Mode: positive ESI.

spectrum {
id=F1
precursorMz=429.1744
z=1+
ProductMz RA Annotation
429.1748 1.00 C18H30NaO10+ (precursor)
267.1224 0.54 C14H19O5+
203.0536 0.24 C6H12NaO6+
249.1136 0.08
268.1248 0.07
301.0973 0.04
205.1225 0.03 C13H17O2+
283.0878 0.02
239.0978 0.02
257.1034 0.02
259.0886 0.02
85.0280 0.02
204.0580 0.02
241.0758 0.02
299.1168 0.01
127.0394 0.01
}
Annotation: Likely formula C18H30O10 ([M+Na]+, ion C18H30NaO10+). (p = 0.99). Eluted at 201 s.
Structure candidates for C18H30O10 [M+Na]+, most likely first: CC(CC=CCC(C)C(CC(=O)O)OC1OC(CO)C(O)C(O)C1O)C(=O)O 0.11; none of these 0.89

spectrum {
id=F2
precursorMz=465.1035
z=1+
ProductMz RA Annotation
303.0514 1.00 C15H11O7+
463.2159 0.35
304.0549 0.15
305.0550 0.02
}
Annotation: Ion formula C21H21O12+; adduct and structure open. Likely class: Flavonoids. (p = 1.00). Eluted at 196 s.

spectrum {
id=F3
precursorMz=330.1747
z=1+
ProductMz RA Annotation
191.1442 1.00 C13H19O+
241.1275 0.85
167.1068 0.54 C10H15O2+
121.1010 0.50 C9H13+
173.1333 0.43 C13H17+
209.1538 0.31 C13H21O2+
125.0971 0.31 C8H13O+
149.0964 0.20 C10H13O+
135.0806 0.18 C9H11O+
197.0996 0.16 C11H17OS+
163.1486 0.14 C12H19+
107.0852 0.14 C8H11+
135.1166 0.14 C10H15+
95.0860 0.13 C7H11+
192.1461 0.12
69.0326 0.11 C4H5O+
149.1334 0.10 C11H17+
93.0694 0.10 C7H9+
147.1188 0.10
158.1106 0.10
109.0642 0.09 C7H9O+
131.0849 0.09 C10H11+
123.1167 0.09 C9H15+
145.1013 0.09 C11H13+
165.1283 0.09 C11H17O+
174.1382 0.08
153.0926 0.08
223.1154 0.08 C13H19OS+
}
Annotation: Ion formula C16H28NO4S+; adduct and structure open. (p = 1.00). Eluted at 168 s.

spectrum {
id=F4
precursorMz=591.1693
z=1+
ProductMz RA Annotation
307.0811 1.00 C15H15O7+
185.0429 0.30 C6H10NaO5+
308.0860 0.20
163.0399 0.20 C9H7O3+
145.0256 0.07 C7H6NaO2+
186.0449 0.05
}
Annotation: Ion formula C26H32NaO14+; adduct and structure open. (p = 0.96). Eluted at 133 s.

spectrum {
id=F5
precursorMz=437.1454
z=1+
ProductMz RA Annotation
107.0490 1.00 C7H7O+
169.0506 0.31 C8H9O4+
275.0918 0.31 C15H15O5+
149.0596 0.15 C9H9O2+
108.0514 0.07
173.0620 0.06
219.0673 0.05
353.1036 0.05 C20H17O6+
247.0636 0.04
131.0490 0.04 C9H7O+
276.0974 0.04
127.0384 0.04 C6H7O3+
235.0599 0.03 C12H11O5+
211.0613 0.03 C10H11O5+
170.0547 0.03
193.0509 0.03
181.0476 0.02
97.0280 0.02 C5H5O2+
151.0403 0.02
85.0275 0.02 C4H5O2+
215.0729 0.02
}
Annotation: [M+H]+, C21H24O10, O=C(CCc1ccc(O)cc1)c1c(O)cc(O)cc1OC1OC(CO)C(O)C(O)C1O, Phloridzin [level 2] Regioisomers cannot be ruled out by MS2. Belongs to Phenylpropanoids and polyketides > Flavonoids. Eluted at 220 s.

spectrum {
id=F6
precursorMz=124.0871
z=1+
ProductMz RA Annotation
124.0873 1.00 C6H10N3+ (precursor)
83.0601 0.36 C4H7N2+
107.0600 0.08 C6H7N2+
84.0624 0.04
62.9301 0.04
109.0768 0.03
106.0630 0.03
122.0966 0.03
66.0335 0.03 C4H4N+
121.0853 0.03
64.9257 0.02
95.0576 0.02
80.0490 0.02 C5H6N+
}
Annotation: Ion formula C6H10N3+; adduct and structure open. Likely class: Diazines. (p = 1.00). Eluted at 728 s.

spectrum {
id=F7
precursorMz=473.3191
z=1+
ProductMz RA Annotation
361.1938 1.00 C21H30O3P+
305.1317 0.64 C17H22O3P+
362.1991 0.22
249.0675 0.19 C13H14O3P+
417.2555 0.18 C25H38O3P+
306.1350 0.11
471.3552 0.06
361.1338 0.05
418.2614 0.05
}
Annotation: Likely formula C29H45O3P ([M+H]+, ion C29H46O3P+). Likely class: Benzene and substituted derivatives. (p = 0.94). Eluted at 560 s.
Structure candidates for C29H45O3P [M+H]+, most likely first: CC(C)(C)c1ccc(OP(C)(=O)Oc2ccc(C(C)(C)C)cc2C(C)(C)C)c(C(C)(C)C)c1 0.25; bis(2,4-ditert-butylphenyl) methyl phosphite, COP(Oc1ccc(C(C)(C)C)cc1C(C)(C)C)Oc1ccc(C(C)(C)C)cc1C(C)(C)C 0.14; Cc1cc(C(C)(C)C)c(OP(O)Oc2ccc(C(C)(C)C)cc2C(C)(C)C)c(C(C)(C)C)c1 0.11; none of these 0.50

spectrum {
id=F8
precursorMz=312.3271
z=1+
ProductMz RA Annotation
312.3279 1.00 C20H42NO+ (precursor)
88.0759 0.21 C4H10NO+
310.3123 0.15
89.0767 0.04
}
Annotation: Ion formula C20H42NO+; adduct and structure open. (p = 1.00). Eluted at 536 s.

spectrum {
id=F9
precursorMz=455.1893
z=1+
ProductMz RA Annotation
455.1897 1.00 C20H32NaO10+ (precursor)
293.1373 0.45 C14H22NaO5+
203.0532 0.15 C6H12NaO6+
275.1269 0.09 C14H20NaO4+
294.1418 0.08
295.1444 0.04
204.0562 0.03
351.1075 0.03
285.1032 0.03
232.1432 0.03
283.1234 0.03
231.1313 0.03
307.1294 0.03
131.0000 0.03
185.0452 0.03 C8H9O5+
453.1740 0.02
245.0254 0.02
213.0589 0.02
255.0407 0.02
313.1301 0.02 C15H21O7+
156.0633 0.02
}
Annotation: Likely formula C20H32O10 ([M+Na]+, ion C20H32NaO10+). (p = 0.96). Eluted at 224 s.

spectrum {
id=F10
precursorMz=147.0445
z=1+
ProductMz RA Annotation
91.0536 1.00 C7H7+
119.0493 0.20 C8H7O+
65.0381 0.13 C5H5+
147.0453 0.11 C9H7O2+ (precursor)
103.0516 0.08
104.0614 0.05
118.0431 0.05
101.0380 0.05 C8H5+
92.0573 0.04
}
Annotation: Ion formula C9H7O2+; adduct and structure open. (p = 1.00). Eluted at 163 s.

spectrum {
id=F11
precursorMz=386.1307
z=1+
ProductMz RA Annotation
229.1098 1.00
386.1300 0.53 C18H20N5O3S+ (precursor)
230.1160 0.49
231.1246 0.41 C12H15N4O+
205.0675 0.15 C12H13OS+
106.0652 0.10 C7H8N+
156.0127 0.07
202.0999 0.06
203.0526 0.06 C12H11OS+
232.1249 0.05
293.0726 0.05
125.0588 0.05
215.0925 0.05 C11H11N4O+
320.1529 0.04
149.0131 0.04
157.0147 0.04
153.0775 0.04
}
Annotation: Likely formula C18H19N5O3S ([M+H]+, ion C18H20N5O3S+). (p = 0.89). Eluted at 322 s.

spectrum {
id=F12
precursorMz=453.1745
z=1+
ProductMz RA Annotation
453.1744 1.00 C20H30NaO10+ (precursor)
291.1215 0.35 C14H20NaO5+
203.0542 0.22 C8H11O6+
292.1230 0.06
325.0970 0.06
263.0988 0.05
409.1843 0.05 C19H30NaO8+
289.0761 0.05
281.1040 0.04
163.0380 0.03
283.0759 0.03
305.1096 0.03
204.0545 0.03
304.0584 0.03
229.1185 0.03
273.1132 0.03
287.1165 0.02
185.0451 0.02 C8H9O5+
307.0853 0.02
97.0256 0.02 C3H6NaO2+
323.1190 0.02
187.1113 0.02 C13H15O+
265.0716 0.02 C13H13O6+
177.0085 0.02
}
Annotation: Likely formula C20H30O10 ([M+Na]+, ion C20H30NaO10+). (p = 0.98). Eluted at 214 s.

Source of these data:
Source given for the study: food metagenome
Mass spectrometer: maXis
Extract: ethanol
Material: food and beverage
Method: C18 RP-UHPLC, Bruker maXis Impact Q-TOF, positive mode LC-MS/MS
Title: Global Foodomics dataset 3500
